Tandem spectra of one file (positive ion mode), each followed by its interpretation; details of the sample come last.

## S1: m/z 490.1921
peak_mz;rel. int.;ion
182.0812;999;C9H12NO3+
165.0546;400;C9H9O3+
136.0757;250;C8H10NO+
147.0439;22;
Which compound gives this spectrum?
Composition C21H32NO12+; not identified further. Estimated probability 0.96. RT 2.3 min.

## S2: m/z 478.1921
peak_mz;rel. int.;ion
133.0496;999;C5H9O4+
115.0391;879;C5H7O3+
97.0288;334;C5H5O2+
87.0444;278;C4H7O2+
150.0764;268;C5H12NO4+
85.0289;179;C4H5O2+
69.0342;170;C4H5O+
335.0916;162;
191.0702;123;C11H11O3+
149.0597;118;C9H9O2+
145.0496;113;C6H9O4+
423.7647;89;
82.9224;80;
127.0390;73;C6H7O3+
What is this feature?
Composition C20H32NO12+; not identified further. Estimated probability 1.00. RT 3.5 min.

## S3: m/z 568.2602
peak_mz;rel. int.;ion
227.1276;999;C12H19O4+
209.1170;460;C12H17O3+
85.0652;240;C5H9O+
191.1060;201;C12H15O2+
85.0289;191;C4H5O2+
145.0493;151;C6H9O4+
127.0391;85;C6H7O3+
167.1065;83;C10H15O2+
335.0866;57;
163.0608;53;C6H11O5+
149.0960;49;C10H13O+
97.0287;39;
423.7765;37;
335.1240;36;
What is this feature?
Ion C24H42NO14+, likely [M+NH4]+ of C24H38O14; structure open. Class: Fatty Acyls. Estimated probability 0.99. RT 3.6 min.
Ranked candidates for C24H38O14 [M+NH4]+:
  O=C(O)CC1CCC(=O)C1CC=CCCOC1OC(COC2OC(CO)C(O)C(O)C2O)C(O)C(O)C1O (in silico) (6%)
  O=C(O)CC1CCC(=O)C1CC=CCCOC1OC(CO)C(O)C(O)C1OC1OC(CO)C(O)C(O)C1O (in silico) (4%)
  CC=CC(CC1C(=O)CCC1CC(=O)O)OC1OC(CO)C(OC2OC(CO)C(O)C(O)C2O)C(O)C1O (3%)
  none of these (87%)

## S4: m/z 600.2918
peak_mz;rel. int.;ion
600.2906;999;C31H42N3O9+ precursor
204.1020;298;C12H14NO2+
147.0440;219;C9H7O2+
366.1531;171;
438.2389;98;C25H32N3O4+
454.2531;80;C22H36N3O7+
292.2023;70;C16H26N3O2+
335.0927;65;C20H15O5+
335.0541;46;
421.2128;38;C25H29N2O4+
411.2740;29;
82.9210;29;
411.9998;27;
467.9533;26;
What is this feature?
Ion C31H42N3O9+, likely [M+H]+ of C31H41N3O9; structure open. Estimated probability 0.95. RT 3.7 min.
Ranked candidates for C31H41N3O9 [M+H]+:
  O=C(C=Cc1ccc(O)cc1)NCCCCNCCCNC(=O)C=Cc1ccc(OC2OC(CO)C(O)C(O)C2O)cc1 (in silico) (7%)
  O=C(C=Cc1ccc(OC2OC(CO)C(O)C(O)C2O)cc1)NCCCCNCCCNC(=O)C=Cc1ccc(O)cc1 (in silico) (4%)
  none of these (89%)

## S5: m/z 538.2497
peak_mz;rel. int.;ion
227.1277;999;C12H19O4+
209.1174;402;C12H17O3+
85.0652;191;C5H9O+
191.1068;189;C12H15O2+
133.0497;126;C5H9O4+
115.0392;96;C5H7O3+
335.0639;87;
87.0445;70;C4H7O2+
97.0288;68;C5H5O2+
167.1073;60;C10H15O2+
335.1039;56;
149.0960;46;C10H13O+
150.0753;45;C5H12NO4+
423.7537;39;
Which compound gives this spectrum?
Ion C23H40NO13+, likely [M+NH4]+ of C23H36O13; structure open. Class: Fatty Acyls. Estimated probability 0.96. RT 3.9 min.
Ranked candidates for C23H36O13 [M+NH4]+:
  O=C(O)CC1CCC(=O)C1CC=CCCOC1OC(COC2OCC(O)(CO)C2O)C(O)C(O)C1O (in silico) (19%)
  none of these (81%)

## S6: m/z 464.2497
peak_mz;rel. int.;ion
267.1594;999;C15H23O4+
85.0653;913;C5H9O+
249.1485;897;C15H21O3+
209.1176;846;C12H17O3+
203.1429;649;C14H19O+
221.1534;545;C14H21O2+
161.1325;444;C12H17+
231.1386;408;C15H19O2+
163.1115;366;C11H15O+
145.1012;300;C11H13+
191.1065;293;C12H15O2+
207.1380;248;C13H19O2+
185.1323;219;C14H17+
133.1011;217;C10H13+
Best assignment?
Ion C21H38NO10+, likely [M+NH4]+ of C21H34O10; structure open. Estimated probability 0.99. RT 4.0 min.

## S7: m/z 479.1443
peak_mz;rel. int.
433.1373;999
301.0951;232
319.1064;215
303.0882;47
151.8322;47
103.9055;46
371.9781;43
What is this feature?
Unknown. RT 4.2 min.

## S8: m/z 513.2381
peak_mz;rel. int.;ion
287.1163;999;
305.1268;630;
305.0700;154;C13H10FN4O4+
347.0764;72;
335.0529;63;
453.1540;59;
328.1434;47;
513.2318;43;C24H30FN8O4+ precursor
335.0135;43;
245.0442;41;C6H6FN6O4+
423.6912;27;
195.0362;21;
365.0853;21;
346.7057;21;
What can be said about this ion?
Formula only (level 4): C24H29FN8O4, [M+H]+. RT 4.3 min.

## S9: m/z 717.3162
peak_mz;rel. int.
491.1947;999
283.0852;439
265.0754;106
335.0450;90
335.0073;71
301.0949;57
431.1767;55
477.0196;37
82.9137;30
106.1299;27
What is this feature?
Unassigned. RT 4.3 min.

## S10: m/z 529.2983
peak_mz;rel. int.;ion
86.0969;999;C5H12N+
284.1603;693;C13H22N3O4+
256.1653;456;C12H22N3O3+
246.1446;314;C10H20N3O4+
133.0608;129;C4H9N2O3+
249.1092;113;
143.1178;107;C7H15N2O+
397.2450;57;C19H33N4O5+
229.1184;57;C10H17N2O4+
171.0761;44;C7H11N2O3+
529.2941;31;C23H41N6O8+ precursor
Annotation?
Ion C23H41N6O8+, likely [M+H]+ of C23H40N6O8; structure open. Estimated probability 0.97. RT 4.4 min.

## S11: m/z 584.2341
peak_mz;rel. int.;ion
163.0753;999;C10H11O2+
131.0491;973;C9H7O+
233.0804;313;C13H13O4+
251.0916;110;C13H15O5+
263.0911;88;C14H15O5+
221.0809;70;C12H13O4+
99.0443;42;
183.0651;36;C9H11O4+
137.0598;32;C8H9O2+
235.0956;26;C13H15O4+
85.0292;26;C4H5O2+
64.0471;23;
65.9285;21;
Annotation?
Level 3: related to the [M+NH4]+ ion of 8-Hydroxypinoresinol 4'-glucoside, COc1cc(C2OCC3C(c4ccc(OC5OC(CO)C(O)C(O)C5O)c(OC)c4)OCC23O)ccc1O, with +CH2O (+30.0106 Da). So [M+NH4]+ of C27H34O13. Treat the relationship as a lead only. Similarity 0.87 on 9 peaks. RT 4.4 min.

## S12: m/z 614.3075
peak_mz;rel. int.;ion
614.3068;999;C32H44N3O9+ precursor
204.1018;348;C12H14NO2+
161.0597;252;C10H9O2+
147.0440;189;C9H7O2+
366.1540;130;C18H24NO7+
452.2548;107;C26H34N3O4+
232.1332;69;C14H18NO2+
306.2167;41;C17H28N3O2+
437.2267;24;C22H33N2O7+
288.2068;23;C17H26N3O+
335.0242;21;
434.2417;18;
454.2545;18;C22H36N3O7+
129.1387;17;C7H17N2+
Best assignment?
Ion C32H44N3O9+, likely [M+H]+ of C32H43N3O9; structure open. Class: Organooxygen compounds. Estimated probability 0.96. RT 4.4 min.
Ranked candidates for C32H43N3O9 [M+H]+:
  COc1ccc(C=CC(=O)NCCCCNCCCNC(=O)C=Cc2ccc(OC3OC(CO)C(O)C(O)C3O)cc2)cc1 (in silico) (21%)
  none of these (79%)

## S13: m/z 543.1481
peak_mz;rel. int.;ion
543.1472;999;C25H28NaO12+ precursor
319.0938;186;C18H16NaO4+
297.1124;140;C18H17O4+
203.0525;115;C6H12NaO6+
335.0384;55;
499.1563;47;C24H28NaO10+ loss of CO2
265.0857;44;C17H13O3+
335.0753;22;
451.9011;19;
82.9170;18;
335.1773;17;
204.2320;17;
97.0119;15;
335.1007;15;
What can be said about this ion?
Ion C25H28NaO12+, likely [M+Na]+ of C25H28O12; structure open. Estimated probability 0.94. RT 4.4 min.

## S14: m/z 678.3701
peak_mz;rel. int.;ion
317.2111;999;C20H29O3+
299.2007;589;C20H27O2+
271.2054;423;C19H27O+
129.0546;416;C6H9O3+
85.0289;402;C4H5O2+
445.2591;178;
335.2210;170;C20H31O4+
253.1944;165;C19H25+
147.0649;151;C6H11O4+
71.0499;131;C4H7O+
335.0489;107;
83.0498;96;C5H7O+
301.2162;85;C20H29O2+
309.1189;68;C12H21O9+
Identity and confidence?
Ion C32H56NO14+, likely [M+NH4]+ of C32H52O14; structure open. Class: Prenol lipids. Estimated probability 0.92. RT 4.4 min.

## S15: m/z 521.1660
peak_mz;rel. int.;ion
359.1120;999;C19H19O7+
265.0858;530;C17H13O3+
297.1122;404;C18H17O4+
323.0911;291;C19H15O5+
341.1013;186;C19H17O6+
85.0288;125;C4H5O2+
311.0915;102;C18H15O5+
237.0908;81;C16H13O2+
291.0654;75;
335.0400;50;C15H11O9+
233.0594;49;C16H9O2+
127.0390;43;C6H7O3+
313.1062;39;
329.1010;37;
What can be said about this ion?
Composition C25H29O12+; not identified further. Estimated probability 0.99. RT 4.4 min.

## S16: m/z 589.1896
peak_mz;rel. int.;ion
589.1888;999;C27H34NaO13+ precursor
427.1361;172;C21H24NaO8+
351.1048;170;C15H20NaO8+
365.1207;123;C16H22NaO8+
219.0628;49;C10H12NaO4+
230.0548;37;C11H11NaO4+•
363.1044;22;C16H20NaO8+
175.0364;19;C8H8NaO3+
381.1161;15;C16H22NaO9+
185.0417;9;C6H10NaO5+
337.0897;6;
188.0581;6;
330.0447;6;
385.7549;6;
Annotation?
Ion C27H34NaO13+, likely [M+Na]+ of C27H34O13; structure open. Class: Lignan glycosides. Estimated probability 1.00. RT 4.5 min.

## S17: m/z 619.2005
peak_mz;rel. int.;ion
619.1985;999;C28H36NaO14+ precursor
457.1452;300;C22H26NaO9+
381.1160;134;C16H22NaO9+
395.1307;114;C17H24NaO9+
205.0466;71;C9H10NaO4+
249.0744;48;C11H14NaO5+
467.2252;44;
311.3251;40;
182.2368;37;
442.7198;37;
241.0190;36;C6H9O10+
What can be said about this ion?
Ion C28H36NaO14+, likely [M+Na]+ of C28H36O14; structure open. Class: Lignan glycosides. Estimated probability 0.97. RT 4.5 min.
Ranked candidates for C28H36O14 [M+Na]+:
  COc1cc(C=CC=O)cc(OC)c1OC(CO)C(O)c1cc(OC)c(OC2OC(CO)C(O)C(O)C2O)c(OC)c1 (in silico) (11%)
  none of these (89%)

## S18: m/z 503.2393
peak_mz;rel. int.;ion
371.1963;999;C21H27N2O4+
336.1590;275;C21H22NO3+
292.1693;206;C20H22NO+
159.1168;186;C12H15+
353.1858;175;C21H25N2O3+
503.2390;91;C26H35N2O8+ precursor
160.1246;88;
145.1012;73;C11H13+
290.1531;71;C20H20NO+
309.1967;54;C20H25N2O+
274.1583;47;C20H20N+
178.0500;37;
224.1068;34;
318.1482;32;
What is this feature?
Composition C26H35N2O8+; not identified further. Estimated probability 0.96. RT 4.6 min.

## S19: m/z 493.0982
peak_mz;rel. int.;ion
317.0652;999;C16H13O7+
153.0182;298;C7H5O4+
299.0551;218;C16H11O6+
335.0538;54;C19H11O6+
335.0179;27;
302.0427;23;
335.1110;22;
Which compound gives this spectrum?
Composition C22H21O13+; not identified further. Estimated probability 0.96. RT 4.6 min.

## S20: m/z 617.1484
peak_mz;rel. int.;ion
617.1475;999;C27H30NaO15+ precursor
335.0557;119;C19H11O6+
335.0165;118;
317.0832;104;C11H18NaO9+
323.0536;101;C16H12NaO6+
230.1539;63;
374.1641;54;
60.9398;52;
What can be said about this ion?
Composition C27H30NaO15+; not identified further. Estimated probability 0.95. RT 4.7 min.
Ranked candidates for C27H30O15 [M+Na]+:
  Tectorigenin 7-O-xylosylglucoside, COc1c(OC2OC(COC3OCC(O)C(O)C3O)C(O)C(O)C2O)cc2occ(-c3ccc(O)cc3)c(=O)c2c1O (20%)
  COc1cc(OC2OCC(O)(COC3OC(CO)C(O)C(O)C3O)C2O)c2c(-c3ccc(O)c(O)c3)cc(=O)oc2c1 (11%)
  COc1cc(O)c2c(=O)c(OC3OCC(OC4OC(CO)C(O)C(O)C4O)C(O)C3O)c(-c3ccc(O)cc3)oc2c1 (8%)
  COc1cc(OC2OC(COC3OCC(O)C(O)C3O)C(O)C(O)C2O)c2c(-c3ccc(O)c(O)c3)cc(=O)oc2c1 (8%)
  COc1cc2oc(-c3ccc(O)cc3)cc(=O)c2c(O)c1OC1OC(COC2OCC(O)C(O)C2O)C(O)C(O)C1O (7%)
  none of these (46%)

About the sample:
Organism: Tanacetum parthenium
MS platform: Orbitrap Fusion
Study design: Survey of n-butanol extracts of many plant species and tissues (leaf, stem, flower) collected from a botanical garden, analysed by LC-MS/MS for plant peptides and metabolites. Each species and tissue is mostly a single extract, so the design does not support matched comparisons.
Material: leaf
Setting: botanical garden, adult live plants
Study: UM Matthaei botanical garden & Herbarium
